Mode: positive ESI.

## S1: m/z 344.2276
+++ [> 33 %] at m/z 89.059 [C4H9O2+ (piece *CCOCCO)]; 133.085 [C6H13O3+ (piece *CCOCCOCCO)]; 327.201 [C14H31O8+ loss of NH3].
++ [8–33 %] at m/z 177.112 [C8H17O4+ (piece *CCOCCOCCOCCO)]; 328.203.
+ [≤ 8 %] at m/z 221.137; 239.149 [C10H23O6+ (piece *OCCOCCOCCOCCOCCO)]; 283.173; 344.225 [C14H34NO8+ (precursor)].
C14H30O8, seen as [M+NH4]+; assigned to heptaethylene glycol, OCCOCCOCCOCCOCCOCCOCCO. Class: Organooxygen compounds. Confidence 0.97. RT = 2.3 min.
Possible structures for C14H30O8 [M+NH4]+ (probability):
- heptaethylene glycol, OCCOCCOCCOCCOCCOCCOCCO: 0.97
- none of these: 0.03

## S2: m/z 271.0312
+++ [> 33 %] at m/z 156.010 [C6H6NO2S+ (piece *S(=O)(=O)c1ccc(N)cc1)]; 271.031 [C9H11N4O2S2+ (precursor)].
++ [8–33 %] at m/z 92.048 [C6H6N+ (piece *c1ccc(N)cc1)]; 108.043.
+ [≤ 8 %] at m/z 116.028 [C3H6N3S+]; 157.014; 158.008 [C6H8NS2+].
[M+H]+ of sulfamethizole (C9H10N4O2S2); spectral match. Cc1nnc(NS(=O)(=O)c2ccc(N)cc2)s1. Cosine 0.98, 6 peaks. RT = 2.5 min

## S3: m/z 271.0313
+++ [> 33 %] at m/z 156.010 [C6H6NO2S+ (piece *S(=O)(=O)c1ccc(N)cc1)]; 271.031 [C9H11N4O2S2+ (precursor)].
++ [8–33 %] at m/z 92.048 [C6H6N+ (piece *c1ccc(N)cc1)]; 108.043 [C6H6NO+]; 157.013.
+ [≤ 8 %] at m/z 116.026 [C3H6N3S+].
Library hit: sulfamethizole; C9H10N4O2S2; [M+H]+; Cc1nnc(NS(=O)(=O)c2ccc(N)cc2)s1. RT = 2.5 min

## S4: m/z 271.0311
+++ [> 33 %] at m/z 156.010 [C6H6NO2S+ (piece *S(=O)(=O)c1ccc(N)cc1)]; 271.030 [C9H11N4O2S2+ (precursor)].
++ [8–33 %] at m/z 92.048 [C6H6N+ (piece *c1ccc(N)cc1)]; 108.043 [C6H6NO+].
+ [≤ 8 %] at m/z 116.026 [C3H6N3S+]; 157.013.
C9H10N4O2S2, seen as [M+H]+. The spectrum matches sulfamethizole, Cc1nnc(NS(=O)(=O)c2ccc(N)cc2)s1 (MSI level 2). RT = 2.5 min

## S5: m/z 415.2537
+++ [> 33 %] at m/z 89.058 [C4H9O2+ (piece *CCOCCO)]; 133.085 [C6H13O3+ (piece *CCOCCOCCO)]; 177.111 [C8H17O4+ (piece *CCOCCOCCOCCO)]; 415.254 [C18H39O10+ (precursor)].
++ [8–33 %] at m/z 221.138 [C10H21O5+ (piece *CCOCCOCCOCCOCCO)]; 371.227 [C16H35O9+ loss of C2H4O].
+ [≤ 8 %] at m/z 87.043 [C4H7O2+]; 90.061; 131.068 [C6H11O3+]; 134.088; 178.115; 265.164 [C12H25O6+ (piece *CCOCCOCCOCCOCCOCCO)]; 283.175 [C12H27O7+ (piece *OCCOCCOCCOCCOCCOCCO)]; 327.201 [C14H31O8+ (piece *OCCOCCOCCOCCOCCOCCOCCO)].
Putatively Nonaethylene glycol (C18H38O10, [M+H]+): OCCOCCOCCOCCOCCOCCOCCOCCOCCO. RT = 2.6 min

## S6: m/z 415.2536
+++ [> 33 %] at m/z 89.058 [C4H9O2+ (piece *CCOCCO)]; 133.085 [C6H13O3+ (piece *CCOCCOCCO)]; 177.112 [C8H17O4+ (piece *CCOCCOCCOCCO)]; 415.254 [C18H39O10+ (precursor)].
++ [8–33 %] at m/z 221.137 [C10H21O5+ (piece *CCOCCOCCOCCOCCO)].
+ [≤ 8 %] at m/z 90.062; 134.088; 178.114; 265.164 [C12H25O6+ (piece *CCOCCOCCOCCOCCOCCO)]; 283.174 [C12H27O7+ (piece *OCCOCCOCCOCCOCCOCCO)]; 327.203; 371.228 [C16H35O9+ loss of C2H4O].
[M+H]+, C18H38O10, OCCOCCOCCOCCOCCOCCOCCOCCOCCO, Nonaethylene glycol [level 2]. RT = 2.6 min

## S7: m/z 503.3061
+++ [> 33 %] at m/z 89.058 [C4H9O2+ (piece *CCOCCO)]; 133.085 [C6H13O3+ (piece *CCOCCOCCO)]; 177.111 [C8H17O4+ (piece *CCOCCOCCOCCO)]; 503.307 [C22H47O12+ (precursor)].
++ [8–33 %] at m/z 221.138 [C10H21O5+ (piece *CCOCCOCCOCCOCCO)]; 265.164 [C12H25O6+ (piece *CCOCCOCCOCCOCCOCCO)].
+ [≤ 8 %] at m/z 87.043 [C4H7O2+]; 131.069 [C6H11O3+]; 134.088; 175.094 [C8H15O4+]; 178.114; 309.191; 415.253; 459.280.
[M+H]+, C22H46O12, OCCOCCOCCOCCOCCOCCOCCOCCOCCOCCOCCO, undecaethylene glycol [level 2]. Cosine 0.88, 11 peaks. RT = 2.8 min

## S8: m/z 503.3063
+++ [> 33 %] at m/z 89.059 [C4H9O2+ (piece *CCOCCO)]; 133.085 [C6H13O3+ (piece *CCOCCOCCO)]; 177.111 [C8H17O4+ (piece *CCOCCOCCOCCO)]; 503.307 [C22H47O12+ (precursor)].
++ [8–33 %] at m/z 134.089; 221.136 [C10H21O5+ (piece *CCOCCOCCOCCOCCO)].
+ [≤ 8 %] at m/z 87.043 [C4H7O2+]; 175.097; 178.116; 265.163 [C12H25O6+ (piece *CCOCCOCCOCCOCCOCCO)]; 283.176 [C12H27O7+ (piece *OCCOCCOCCOCCOCCOCCO)]; 309.189; 415.252; 459.280.
undecaethylene glycol, C22H46O12, [M+H]+, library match (level 2). SMILES OCCOCCOCCOCCOCCOCCOCCOCCOCCOCCOCCO. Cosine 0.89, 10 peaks. RT = 2.8 min

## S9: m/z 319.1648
+++ [> 33 %] at m/z 148.075 [C9H10NO+]; 166.086 [C9H12NO2+]; 194.080 [C10H12NO3+]; 273.157 [C16H21N2O2+ loss of CH2O2].
++ [8–33 %] at m/z 134.060 [C8H8NO+]; 135.066 [C5H11O4+]; 149.078; 176.070 [C10H10NO2+]; 195.085; 259.140; 291.173; 301.153 [C17H21N2O3+ loss of H2O]; 302.161; 319.163 [C17H23N2O4+ (precursor)].
C17H23N2O4+; most likely C17H22N2O4 as [M+H]+. No structure assigned. Confidence 0.95. RT = 3.4 min

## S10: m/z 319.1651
+++ [> 33 %] at m/z 148.075 [C9H10NO+]; 166.085 [C9H12NO2+]; 194.081 [C10H12NO3+]; 301.153 [C17H21N2O3+ loss of H2O]; 319.164 [C17H23N2O4+ (precursor)].
++ [8–33 %] at m/z 134.060 [C8H8NO+]; 136.076 [C8H10NO+]; 149.076; 176.070 [C10H10NO2+]; 195.082; 273.160 [C16H21N2O2+ loss of CH2O2]; 291.172; 302.157.
+ [≤ 8 %] at m/z 126.094.
C17H23N2O4+; most likely C17H22N2O4 as [M+H]+. No structure assigned. Confidence 0.94. RT = 3.4 min

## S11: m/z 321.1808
+++ [> 33 %] at m/z 126.091 [C7H12NO+]; 136.074; 150.091 [C9H12NO+]; 168.101 [C9H14NO2+]; 178.086 [C10H12NO2+]; 196.097 [C10H14NO3+]; 303.170 [C17H23N2O3+ loss of H2O]; 321.181 [C17H25N2O4+ (precursor)].
++ [8–33 %] at m/z 83.082; 108.078; 233.169; 261.159 [C15H21N2O2+ loss of C2H4O2]; 275.173 [C16H23N2O2+ loss of CH2O2]; 293.185 [C16H25N2O3+ loss of CO].
Ion formula C17H25N2O4+; adduct and structure open. Confidence 1.00. RT = 3.5 min

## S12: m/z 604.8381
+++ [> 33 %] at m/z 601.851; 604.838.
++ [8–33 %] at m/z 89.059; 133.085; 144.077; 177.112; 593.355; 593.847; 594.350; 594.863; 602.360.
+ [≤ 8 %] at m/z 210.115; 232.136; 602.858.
Not annotated. RT = 3.6 min

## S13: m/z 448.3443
+++ [> 33 %] at m/z 430.330 [C27H44NO3+ loss of H2O].
++ [8–33 %] at m/z 428.312; 431.333.
+ [≤ 8 %] at m/z 128.069 [C6H10NO2+]; 156.099; 161.131 [C12H17+]; 432.337.
Ion formula C27H46NO4+; adduct and structure open. Class: Steroids and steroid derivatives. Confidence 1.00. RT = 3.9 min

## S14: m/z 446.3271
+++ [> 33 %] at m/z 428.316 [C27H42NO3+ loss of H2O].
++ [8–33 %] at m/z 429.321; 430.327.
+ [≤ 8 %] at m/z 89.058; 111.022; 119.082; 122.059 [C7H8NO+]; 165.028; 291.111; 296.054; 369.241 [C24H33O3+ loss of C3H11NO]; 414.204; 444.255; 446.325 [C27H44NO4+ (precursor)].
Ion formula C27H44NO4+; adduct and structure open. Confidence 0.94. RT = 4.0 min

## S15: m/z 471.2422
+++ [> 33 %] at m/z 215.180 [C13H27S+]; 309.257; 337.252 [C21H37OS+]; 355.266 [C21H39O2S+]; 407.225 [C23H35O4S+ loss of CH2O2 + H2O]; 453.232 [C24H37O6S+ loss of H2O].
++ [8–33 %] at m/z 121.102; 133.103 [C7H17S+]; 199.148 [C15H19+]; 309.229; 356.266; 454.232; 469.292; 471.240 [C24H39O7S+ (precursor)].
Ion formula C24H39O7S+; adduct and structure open. Class: Steroids and steroid derivatives. Confidence 0.92. RT = 4.0 min

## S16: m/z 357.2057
+++ [> 33 %] at m/z 121.064 [C8H9O+]; 311.200 [C21H27O2+ loss of CH2O2]; 339.195 [C22H27O3+ loss of H2O].
++ [8–33 %] at m/z 135.079 [C9H11O+]; 147.079 [C10H11O+]; 161.095 [C11H13O+]; 173.095 [C12H13O+]; 177.126 [C12H17O+]; 225.126 [C16H17O+]; 253.158 [C18H21O+]; 265.158 [C19H21O+ loss of C3H8O3]; 293.190 [C21H25O+ loss of CH2O2 + H2O]; 312.204; 340.199.
Ion formula C22H29O4+; adduct and structure open. Confidence 1.00. RT = 4.1 min

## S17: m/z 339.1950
+++ [> 33 %] at m/z 121.063 [C8H9O+]; 147.079 [C10H11O+]; 173.094 [C12H13O+]; 265.159 [C19H21O+ loss of C3H6O2]; 293.188 [C21H25O+ loss of CH2O2]; 311.201 [C21H27O2+ loss of CO]; 339.195 [C22H27O3+ (precursor)].
++ [8–33 %] at m/z 109.100 [C8H13+]; 135.078; 177.128 [C12H17O+]; 203.143 [C14H19O+]; 225.125 [C16H17O+]; 253.160; 267.173 [C19H23O+ loss of C3H4O2].
Ion formula C22H27O3+; adduct and structure open. Confidence 1.00. RT = 4.1 min

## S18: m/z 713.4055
+++ [> 33 %] at m/z 339.195 [C22H27O3+]; 357.205 [C22H29O4+].
++ [8–33 %] at m/z 121.064 [C8H9O+]; 147.079 [C10H11O+]; 177.127 [C12H17O+]; 225.126 [C16H17O+]; 265.158 [C19H21O+]; 293.188 [C21H25O+]; 311.200 [C21H27O2+]; 340.198; 358.209.
+ [≤ 8 %] at m/z 135.079 [C9H11O+]; 173.095 [C12H13O+]; 359.217 [C22H31O4+].
Ion formula C44H57O8+; adduct and structure open. Confidence 0.94. RT = 4.1 min

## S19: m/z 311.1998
+++ [> 33 %] at m/z 121.064 [C8H9O+]; 311.199 [C21H27O2+ (precursor)].
++ [8–33 %] at m/z 137.092; 147.080 [C10H11O+]; 159.078; 173.094 [C12H13O+]; 177.127 [C12H17O+]; 203.143 [C14H19O+]; 225.128 [C16H17O+ loss of C5H10O]; 253.159 [C18H21O+ loss of C3H6O]; 293.189 [C21H25O+ loss of H2O].
+ [≤ 8 %] at m/z 151.108; 171.080 [C12H11O+]; 175.113.
Ion formula C21H27O2+; adduct and structure open. Possibly formed in the source. Confidence 1.00. RT = 4.1 min

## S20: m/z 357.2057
+++ [> 33 %] at m/z 121.064 [C8H9O+]; 311.200 [C21H27O2+ loss of CH2O2]; 339.195 [C22H27O3+ loss of H2O].
++ [8–33 %] at m/z 135.079 [C9H11O+]; 147.079 [C10H11O+]; 161.095 [C11H13O+]; 173.096 [C12H13O+]; 177.126 [C12H17O+]; 225.126 [C16H17O+]; 253.157 [C18H21O+]; 265.158 [C19H21O+ loss of C3H8O3]; 293.189 [C21H25O+ loss of CH2O2 + H2O]; 340.199; 357.206 [C22H29O4+ (precursor)].
Ion formula C22H29O4+; adduct and structure open. Confidence 1.00. RT = 4.1 min

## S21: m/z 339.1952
+++ [> 33 %] at m/z 121.064 [C8H9O+]; 135.079 [C9H11O+]; 147.079 [C10H11O+]; 265.157 [C19H21O+ loss of C3H6O2]; 293.189 [C21H25O+ loss of CH2O2]; 339.195 [C22H27O3+ (precursor)].
++ [8–33 %] at m/z 109.100 [C8H13+]; 133.099; 173.095 [C12H13O+]; 177.126 [C12H17O+]; 203.140; 225.128 [C16H17O+]; 253.159 [C18H21O+ loss of C4H6O2]; 311.199 [C21H27O2+ loss of CO].
Ion formula C22H27O3+; adduct and structure open. Class: Steroids and steroid derivatives. Confidence 1.00. RT = 4.1 min

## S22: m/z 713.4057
+++ [> 33 %] at m/z 339.195 [C22H27O3+]; 357.205 [C22H29O4+].
++ [8–33 %] at m/z 121.064 [C8H9O+]; 147.080 [C10H11O+]; 265.159 [C19H21O+]; 293.189 [C21H25O+]; 311.200 [C21H27O2+]; 340.198; 358.209.
+ [≤ 8 %] at m/z 135.080 [C9H11O+]; 173.095 [C12H13O+]; 177.127 [C12H17O+]; 225.126 [C16H17O+]; 253.158 [C18H21O+].
Ion formula C44H57O8+; adduct and structure open. Class: Steroids and steroid derivatives. Confidence 0.94. RT = 4.1 min

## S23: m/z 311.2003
+++ [> 33 %] at m/z 121.064 [C8H9O+]; 293.189 [C21H25O+ loss of H2O]; 311.199 [C21H27O2+ (precursor)].
++ [8–33 %] at m/z 109.099; 135.078 [C9H11O+]; 135.115 [C10H15+]; 147.078; 159.117 [C12H15+]; 161.096 [C11H13O+]; 177.126 [C12H17O+]; 253.157 [C18H21O+ loss of C3H6O].
+ [≤ 8 %] at m/z 95.084 [C7H11+]; 163.075 [C10H11O2+]; 173.094 [C12H13O+].
Ion formula C21H27O2+; adduct and structure open. Possibly formed in the source. Confidence 1.00. RT = 4.1 min

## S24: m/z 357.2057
+++ [> 33 %] at m/z 121.064 [C8H9O+]; 311.200 [C21H27O2+ loss of CH2O2]; 339.195 [C22H27O3+ loss of H2O].
++ [8–33 %] at m/z 135.080 [C9H11O+]; 147.080 [C10H11O+]; 173.095 [C12H13O+]; 177.127 [C12H17O+]; 225.127 [C16H17O+]; 253.158 [C18H21O+]; 265.158 [C19H21O+ loss of C3H8O3]; 293.189 [C21H25O+ loss of CH2O2 + H2O]; 340.199; 357.205 [C22H29O4+ (precursor)].
+ [≤ 8 %] at m/z 203.142 [C14H19O+].
Ion formula C22H29O4+; adduct and structure open. Confidence 1.00. RT = 4.1 min

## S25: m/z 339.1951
+++ [> 33 %] at m/z 121.064 [C8H9O+]; 339.192 [C22H27O3+ (precursor)].
++ [8–33 %] at m/z 109.100 [C8H13+]; 133.100 [C10H13+]; 135.079 [C9H11O+]; 147.081 [C10H11O+]; 161.092; 173.093; 177.126 [C12H17O+]; 225.126 [C16H17O+]; 241.125; 265.158 [C19H21O+ loss of C3H6O2]; 293.190 [C21H25O+ loss of CH2O2]; 311.196.
Ion formula C22H27O3+; adduct and structure open. Confidence 1.00. RT = 4.2 min

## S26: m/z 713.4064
+++ [> 33 %] at m/z 339.194 [C22H27O3+]; 357.205 [C22H29O4+].
++ [8–33 %] at m/z 135.079 [C9H11O+]; 147.078; 253.160 [C18H21O+]; 265.160 [C19H21O+]; 293.188 [C21H25O+]; 311.202 [C21H27O2+]; 340.199; 358.210.
+ [≤ 8 %] at m/z 121.064 [C8H9O+]; 161.097; 173.093; 267.176.
Ion formula C44H57O8+; adduct and structure open. Confidence 0.94. RT = 4.2 min

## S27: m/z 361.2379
+++ [> 33 %] at m/z 361.238 [C22H33O4+ (precursor)].
++ [8–33 %] at m/z 173.131 [C13H17+]; 269.190 [C19H25O+ loss of C3H8O3]; 297.221 [C21H29O+ loss of CH2O2 + H2O]; 325.217 [C22H29O2+ loss of 2 H2O]; 343.227 [C22H31O3+ loss of H2O].
+ [≤ 8 %] at m/z 97.063 [C6H9O+]; 109.062; 123.078; 147.117 [C11H15+]; 163.112; 177.127 [C12H17O+]; 251.178 [C19H23+]; 344.228.
Ion formula C22H33O4+; adduct and structure open. Confidence 1.00. RT = 4.4 min

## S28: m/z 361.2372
+++ [> 33 %] at m/z 361.237 [C22H33O4+ (precursor)].
++ [8–33 %] at m/z 109.065 [C7H9O+]; 269.190 [C19H25O+ loss of C3H8O3]; 297.222 [C21H29O+ loss of CH2O2 + H2O]; 325.218; 343.226 [C22H31O3+ loss of H2O]; 344.229.
+ [≤ 8 %] at m/z 97.065 [C6H9O+]; 147.078; 159.116 [C12H15+]; 173.132 [C13H17+]; 267.173 [C19H23O+ loss of C3H10O3]; 341.210; 359.221.
C22H33O4+; most likely C22H32O4 as [M+H]+. No structure assigned. Class: Steroids and steroid derivatives. Confidence 0.97. RT = 4.4 min.
Possible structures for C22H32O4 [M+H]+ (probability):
- 9alpha-hydroxy-3-oxo-23,24-bisnorchol-4-en-22-oate, CC(C(=O)O)C1CCC2C3CCC4=CC(=O)CCC4(C)C3(O)CCC12C: 0.18
- CC(C(=O)O)C1CCC2C3CCC4=CC(=O)CCC4(C)C3CC(O)C12C (in silico): 0.03
- none of these: 0.79

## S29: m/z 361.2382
+++ [> 33 %] at m/z 361.236 [C22H33O4+ (precursor)].
++ [8–33 %] at m/z 97.063 [C6H9O+]; 121.065 [C8H9O+]; 147.079 [C10H11O+]; 173.097; 267.175 [C19H23O+ loss of C3H10O3]; 269.191 [C19H25O+ loss of C3H8O3]; 297.219 [C21H29O+ loss of CH2O2 + H2O]; 341.211; 342.213; 343.225 [C22H31O3+ loss of H2O].
+ [≤ 8 %] at m/z 109.064 [C7H9O+]; 133.098; 159.118.
Ion formula C22H33O4+; adduct and structure open. Confidence 0.99. RT = 4.4 min.
Possible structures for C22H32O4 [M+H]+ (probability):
- 9alpha-hydroxy-3-oxo-23,24-bisnorchol-4-en-22-oate, CC(C(=O)O)C1CCC2C3CCC4=CC(=O)CCC4(C)C3(O)CCC12C: 0.22
- CC12CCC(=O)C=C1CCC1C2CCC2(C)C1CCC2(CCO)C(=O)O: 0.07
- 11beta,17beta-Dihydroxyandrost-4-en-3-one 17-propionate, CCC(=O)OC1CCC2C3CCC4=CC(=O)CCC4(C)C3C(O)CC12C: 0.04
- Resocortol, CCC(=O)C1(O)CCC2C3CCC4=CC(=O)CCC4(C)C3C(O)CC21C: 0.04
- none of these: 0.63

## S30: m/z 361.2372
+++ [> 33 %] at m/z 297.220 [C21H29O+ loss of CH2O2 + H2O]; 315.231 [C21H31O2+ loss of CH2O2]; 343.228.
++ [8–33 %] at m/z 119.085 [C9H11+]; 133.099; 159.118; 173.132 [C13H17+]; 187.149 [C14H19+]; 229.154; 269.190 [C19H25O+ loss of C3H8O3]; 298.223; 316.235; 344.233; 361.235 [C22H33O4+ (precursor)].
C22H33O4+; most likely C22H32O4 as [M+H]+. No structure assigned. Confidence 0.93. RT = 4.5 min.
Possible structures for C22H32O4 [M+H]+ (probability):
- CC(C(=O)O)C1CCC2C3CCC4CC5CCC4(C)C3(O5)C(=O)CC12C: 0.10
- CC(=O)C1(O)CCC2C3CC=C4CC(OC=O)CCC4(C)C3CCC21C: 0.03
- CC(=O)C1(C(=O)O)CCC2C3CC=C4CC(O)CCC4(C)C3CCC21C: 0.03
- none of these: 0.84

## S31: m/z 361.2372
+++ [> 33 %] at m/z 297.219 [C21H29O+ loss of CH2O2 + H2O]; 315.229 [C21H31O2+ loss of CH2O2]; 316.235; 343.223 [C22H31O3+ loss of H2O].
++ [8–33 %] at m/z 119.085 [C9H11+]; 133.099 [C10H13+]; 159.116 [C12H15+]; 187.147 [C14H19+]; 217.161; 257.193; 269.189 [C19H25O+ loss of C3H8O3]; 298.226; 344.223; 361.239 [C22H33O4+ (precursor)].
C22H33O4+; most likely C22H32O4 as [M+H]+. No structure assigned. Confidence 0.82. RT = 4.6 min.
Possible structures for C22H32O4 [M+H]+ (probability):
- CC(C(=O)O)C1CCC2C3CCC4CC5CCC4(C)C3(O5)C(=O)CC12C: 0.23
- CC(C(=O)O)C1CCC2C3CCC4CC(=O)CCC4(C)C3C(=O)CC12C: 0.10
- 9alpha-hydroxy-3-oxo-23,24-bisnorchol-4-en-22-oate, CC(C(=O)O)C1CCC2C3CCC4=CC(=O)CCC4(C)C3(O)CCC12C: 0.07
- CC(C(=O)O)C1CCC2C3CCC4=CC(=O)C(O)CC4(C)C3CCC12C: 0.04
- none of these: 0.56

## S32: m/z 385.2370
+++ [> 33 %] at m/z 367.226 [C24H31O3+ loss of H2O].
++ [8–33 %] at m/z 121.063 [C8H9O+]; 135.079 [C9H11O+]; 147.080 [C10H11O+]; 171.081 [C12H11O+]; 173.095 [C12H13O+]; 207.136 [C13H19O2+]; 225.126 [C16H17O+]; 321.221 [C23H29O+ loss of CH2O2 + H2O]; 331.207 [C24H27O+ loss of 3 H2O]; 349.218; 368.229; 383.167; 385.238 [C24H33O4+ (precursor)].
Ion formula C24H33O4+; adduct and structure open. Confidence 1.00. RT = 4.6 min

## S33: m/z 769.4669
+++ [> 33 %] at m/z 367.227 [C24H31O3+]; 385.239.
++ [8–33 %] at m/z 133.099 [C10H13+]; 147.078; 161.135; 173.097; 225.127 [C16H17O+]; 321.224 [C16H33O6+]; 322.222; 349.217 [C24H29O2+]; 368.230; 386.238; 407.218 [C26H31O4+].
+ [≤ 8 %] at m/z 767.475.
Ion formula C48H65O8+; adduct and structure open. Another ion of the same compound would help confirm this. Confidence 0.93. RT = 4.6 min

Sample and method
Source: Homo sapiens
Instrument: maXis
Study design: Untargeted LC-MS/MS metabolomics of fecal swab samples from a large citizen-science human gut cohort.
Material: feces
Extract: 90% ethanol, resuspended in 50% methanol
Clinical group: unhealthy (not otherwise specified)
Title: AmericanGut3K dataset
Repository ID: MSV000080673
